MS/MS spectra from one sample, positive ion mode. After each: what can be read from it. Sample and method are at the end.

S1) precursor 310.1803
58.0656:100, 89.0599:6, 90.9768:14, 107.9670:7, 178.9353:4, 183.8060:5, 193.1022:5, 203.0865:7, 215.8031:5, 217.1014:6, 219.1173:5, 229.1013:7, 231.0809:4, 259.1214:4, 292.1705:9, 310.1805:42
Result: Assigned ions: 292.1705 C20H22NO+, 229.1013 C18H13+, 219.1173 C17H15+, 217.1014 C17H13+, 193.1022 C15H13+, 58.0656 C3H8N+. Ion formula C20H24NO2+; adduct and structure open. Elutes at 3.8 min.

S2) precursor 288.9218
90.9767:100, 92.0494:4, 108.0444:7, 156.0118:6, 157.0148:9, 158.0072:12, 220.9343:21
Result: Unknown. Elutes at 3.9 min.

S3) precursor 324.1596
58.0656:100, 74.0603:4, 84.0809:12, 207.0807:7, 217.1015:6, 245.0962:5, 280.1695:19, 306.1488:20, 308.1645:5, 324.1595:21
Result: Fragment formulas: 306.1488 C20H20NO2+, 280.1695 C19H22NO+, 58.0656 C3H8N+. Likely formula C20H21NO3 ([M+H]+, ion C20H22NO3+). Elutes at 3.9 min.
Chance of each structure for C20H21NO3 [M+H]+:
CN(C)CCC=C1c2ccccc2COc2ccc(C(=O)O)cc21, p=0.40
none of these, p=0.60

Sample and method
MS platform: Q Exactive
Study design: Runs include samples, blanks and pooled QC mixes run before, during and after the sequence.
Run details: run type: pooled QC; method: start of sequence
Project: Laboratory UC Berkeley Metabolomics
Tags: metabolomics, LC/MS
